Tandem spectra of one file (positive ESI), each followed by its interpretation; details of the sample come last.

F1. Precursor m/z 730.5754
++++ over 60%: 339.289 [C21H39O3+]; 367.321 [C23H43O3+]. +++ 25 to 60%: 294.316 [C20H40N+]. ++ 5 to 25%: 93.070 [C7H9+]; 95.085 [C7H11+]; 97.101 [C7H13+]; 107.086 [C8H11+]; 109.101 [C8H13+]; 121.101 [C9H13+]; 123.117 [C9H15+]; 135.117 [C10H15+]; 149.132 [C11H17+]; 184.074 [C5H15NO4P+]; 266.284 [C18H36N+]; 313.275 [C19H37O3+]; 364.262 [C18H39NO4P+]; 392.293. + up to 5%: 111.117 [C8H15+]; 137.133 [C10H17+]; 139.112 [C9H15O+]; 163.149 [C12H19+]; 247.242 [C18H31+]; 265.253 [C18H33O+]; 275.274 [C20H35+]; 293.285 [C20H37O+]; 311.258.
Result: Lipid PE O-36:2 (C41H80NO7P, [M+H]+), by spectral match. Only the total of carbons and double bonds is known. Class: ether phosphatidylethanolamine. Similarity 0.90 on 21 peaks. It comes off at 3696 s.

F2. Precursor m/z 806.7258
++++ over 60%: 535.473 [C34H63O4+]. +++ 25 to 60%: 547.474 [C35H63O4+]; 549.489 [C35H65O4+]. ++ 5 to 25%: 95.086 [C7H11+]; 97.101 [C7H13+]; 109.101 [C8H13+]; 111.081 [C7H11O+]; 121.101 [C9H13+]; 123.117 [C9H15+]; 135.117 [C10H15+]; 137.133 [C10H17+]; 149.133 [C11H17+]; 219.211 [C16H27+]; 237.222 [C16H29O+]; 285.243 [C17H33O3+]; 299.259 [C18H35O3+]; 311.259 [C19H35O3+]; 313.275 [C19H37O3+]; 507.442 [C32H59O4+]; 509.458 [C32H61O4+]; 521.458 [C33H61O4+]; 533.457 [C34H61O4+]; 561.489 [C36H65O4+]; 563.505 [C36H67O4+]; 575.505 [C37H67O4+]. + up to 5%: 93.070; 107.086; 111.117 [C8H15+]; 184.074; 265.254; 339.290.
Result: Lipid: TG 47:2 (C50H92O6, [M+NH4]+). Sum composition; the individual chains are not resolved. It comes off at 4210 s.

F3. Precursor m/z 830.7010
++++ over 60%: 184.074 [C5H15NO4P+]. ++ 5 to 25%: 689.659 [C42H90O4P+]; 812.893.
Result: [M+H]+ of PC O-40:1, C48H96NO7P (rule-based lipid annotation). It comes off at 4068 s.

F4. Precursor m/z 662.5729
++++ over 60%: 341.305 [C21H41O3+]. ++ 5 to 25%: 95.085 [C7H11+]; 105.070 [C8H9+]; 109.101 [C8H13+]; 119.086 [C9H11+]; 123.117 [C9H15+]; 133.101 [C10H13+]; 171.117 [C13H15+]; 203.180 [C15H23+]; 269.227 [C20H29+]; 284.051; 287.238 [C20H31O+]; 337.311 [C22H41O2+]; 361.274 [C23H37O3+]. + up to 5%: 91.054 [C7H7+]; 97.101 [C7H13+]; 107.086 [C8H11+]; 117.070; 121.101 [C9H13+]; 131.086 [C10H11+]; 135.117 [C10H15+]; 147.117 [C11H15+]; 161.133; 175.148 [C13H19+]; 185.133; 189.164 [C14H21+]; 259.242 [C19H31+]; 285.280 [C18H37O2+]; 627.534.
Result: DG 18:0_20:4, C41H72O5, [M+NH4]+; diacylglycerol by its class-specific fragments. It comes off at 3741 s.

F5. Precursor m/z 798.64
++++ over 60%: 184.073 [C5H15NO4P+]. +++ 25 to 60%: 657.698. ++ 5 to 25%: 656.754.
Result: ether phosphatidylcholine; PC O-38:3; C46H88NO7P; [M+H]+. Sum composition; the individual chains are not resolved. It comes off at 3574 s.

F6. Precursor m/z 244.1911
++++ over 60%: 226.181 [C13H24NO2+ (loss of H2O)]. +++ 25 to 60%: 208.170. ++ 5 to 25%: 146.081; 163.148 [C12H19+ (loss of CH7NO3)]; 180.175 [C12H22N+ (loss of CH2O2 + H2O)]; 181.159 [C12H21O+ (loss of CH5NO2)]; 198.185 [C12H24NO+ (loss of CH2O2)]. + up to 5%: 140.108; 227.166.
Result: Formula C13H25NO3, ion [M+H]+. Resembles N-Undecanoylglycine (O=C(CCCCCCCCCC)NCC(=O)O) but not peak for peak; possibly an isomer. Chain, branch and double-bond positions are not determined. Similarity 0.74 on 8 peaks. It comes off at 168 s.

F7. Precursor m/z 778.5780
++++ over 60%: 387.290 [C25H39O3+]. ++ 5 to 25%: 91.054 [C7H7+]; 93.070 [C7H9+]; 95.085 [C7H11+]; 105.070 [C8H9+]; 119.086 [C9H11+]; 121.101 [C9H13+]; 131.086 [C10H11+]; 133.101 [C10H13+]; 184.074 [C5H15NO4P+]; 294.316 [C20H40N+]; 392.293 [C20H43NO4P+]. + up to 5%: 107.086 [C8H11+]; 116.144; 117.070 [C9H9+]; 145.102 [C11H13+]; 147.117 [C11H15+]; 185.077.
Result: C45H80NO7P, seen as [M+H]+: PE O-40:6. It comes off at 3590 s.

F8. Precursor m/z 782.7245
++++ over 60%: 95.085 [C7H11+]; 109.101 [C8H13+]; 509.457 [C32H61O4+]; 523.474 [C33H63O4+]; 537.489 [C34H65O4+]. +++ 25 to 60%: 97.101 [C7H13+]; 123.117 [C9H15+]. ++ 5 to 25%: 111.117 [C8H15+]; 125.133 [C9H17+]; 137.133 [C10H17+]; 151.149 [C11H19+]; 184.074; 207.211 [C15H27+]; 211.206 [C14H27O+]; 225.221 [C15H29O+]; 239.238 [C16H31O+]; 313.274 [C19H37O3+]; 495.442 [C31H59O4+]; 551.504 [C35H67O4+]; 726.604. + up to 5%: 165.164 [C12H21+]; 179.180; 202.217 [C12H28NO+]; 221.228; 285.244; 299.258 [C18H35O3+]; 481.425 [C30H57O4+]; 565.524.
Result: Lipid: TG 45:0 (C48H92O6, [M+NH4]+). It comes off at 4245 s.

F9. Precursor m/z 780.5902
++++ over 60%: 361.274 [C23H37O3+]; 389.306 [C25H41O3+]. +++ 25 to 60%: 420.325. ++ 5 to 25%: 91.054 [C7H7+]; 93.070 [C7H9+]; 95.085 [C7H11+]; 105.070; 107.086 [C8H11+]; 109.101 [C8H13+]; 117.070 [C9H9+]; 119.086 [C9H11+]; 121.101 [C9H13+]; 129.055 [C6H9O3+]; 131.086 [C10H11+]; 133.101 [C10H13+]; 135.117 [C10H15+]; 145.102 [C11H13+]; 147.117 [C11H15+]; 157.102 [C12H13+]; 161.133 [C12H17+]; 171.117 [C13H15+]; 203.180 [C15H23+]; 269.227 [C20H29+]; 294.316 [C20H40N+]; 322.347 [C22H44N+]; 391.322; 392.293. + up to 5%: 97.065 [C6H9O+]; 123.081; 149.133 [C11H17+]; 159.117 [C12H15+]; 175.149 [C13H19+]; 184.073; 185.133 [C14H17+].
Result: [M+H]+ of PE O-40:5, C45H82NO7P; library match, given at the level the spectrum supports. Only the total of carbons and double bonds is known. (ether phosphatidylethanolamine). It comes off at 3681 s.

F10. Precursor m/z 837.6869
++++ over 60%: 654.617. +++ 25 to 60%: 778.609 [C44H86NNaO6P+ (loss of C3H9N)]. ++ 5 to 25%: 146.982.
Result: Level 3: C47H95N2O6P | [M+Na]+ | SM 42:1;O2 or isomer. Only the total of carbons and double bonds is known. It comes off at 3834 s.

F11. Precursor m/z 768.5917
++++ over 60%: 116.107 [C6H14NO+]; 184.074 [C5H15NO4P+]; 377.305 [C24H41O3+]. +++ 25 to 60%: 95.085 [C7H11+]; 294.316 [C20H40N+]; 391.321 [C25H43O3+]. ++ 5 to 25%: 91.054 [C7H7+]; 93.070 [C7H9+]; 97.101 [C7H13+]; 105.070 [C8H9+]; 107.085 [C8H11+]; 109.101 [C8H13+]; 117.110; 119.085 [C9H11+]; 121.101 [C9H13+]; 123.117 [C9H15+]; 125.000 [C2H6O4P+]; 131.086 [C10H11+]; 133.101 [C10H13+]; 135.117 [C10H15+]; 145.102 [C11H13+]; 149.133 [C11H17+]; 173.133 [C13H17+]; 280.300 [C19H38N+]; 368.353 [C23H46NO2+]; 369.356; 370.359; 378.277 [C19H41NO4P+]; 392.293 [C20H43NO4P+]. + up to 5%: 124.120; 142.123; 147.117 [C11H15+]; 159.117 [C12H15+]; 311.297; 312.316.
Result: [M+H]+ of PC O-36:4, C44H82NO7P (rule-based lipid annotation). Only the total of carbons and double bonds is known. It comes off at 3690 s.

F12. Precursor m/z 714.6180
++++ over 60%: 109.101 [C8H13+]; 123.117 [C9H15+]; 369.352 [C27H45+]. +++ 25 to 60%: 95.086 [C7H11+]; 107.085 [C8H11+]; 121.102 [C9H13+]; 125.096 [C8H13O+]; 125.131; 209.131; 215.001; 259.232; 455.947; 482.426; 536.684; 545.347; 677.685.
Result: [M+NH4]+ of CE 22:6, C49H76O2 (rule-based lipid annotation). The chain is known only by its carbons and double bonds. It comes off at 4347 s.

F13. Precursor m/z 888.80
++++ over 60%: 589.520 [C38H69O4+]. +++ 25 to 60%: 603.535 [C39H71O4+]. ++ 5 to 25%: 95.085 [C7H11+]; 97.101 [C7H13+]; 109.101 [C8H13+]; 111.117 [C8H15+]; 121.101 [C9H13+]; 123.117 [C9H15+]; 135.117 [C10H15+]; 137.133 [C10H17+]; 149.133 [C11H17+]; 247.243 [C18H31+]; 251.238 [C17H31O+]; 265.253 [C18H33O+]; 339.290 [C21H39O3+]; 561.489 [C36H65O4+]; 563.505 [C36H67O4+]; 575.505 [C37H67O4+]; 577.520 [C37H69O4+]; 591.536 [C38H71O4+]; 601.520 [C39H69O4+]; 615.536 [C40H71O4+]; 617.551 [C40H73O4+]. + up to 5%: 93.070; 107.086 [C8H11+]; 151.148; 163.149; 184.074; 233.227 [C17H29+]; 237.222; 629.551 [C41H73O4+].
Result: triacylglycerol; TG 53:3; C56H102O6; [M+NH4]+. It comes off at 4310 s.

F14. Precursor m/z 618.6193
++++ over 60%: 264.269 [C18H34N+]. +++ 25 to 60%: 250.254 [C17H32N+]. ++ 5 to 25%: 252.269 [C17H34N+]; 282.280 [C18H36NO+]. + up to 5%: 238.254; 268.264 [C17H34NO+].
Result: ceramide; Cer 18:1;O2/23:0; C41H81NO3; [M+H-H2O]+. It comes off at 3943 s.

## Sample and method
Source: Homo sapiens
Mass spectrometer: LTQ Orbitrap Velos
Sample: extract: MPLEx chloroform phase (lipids); treatment: mock infection; method: lipidomics, positive mode, HSS T3 column, LTQ Orbitrap Velos; material: primary human microvascular endothelial cells; time: 36 h
Project: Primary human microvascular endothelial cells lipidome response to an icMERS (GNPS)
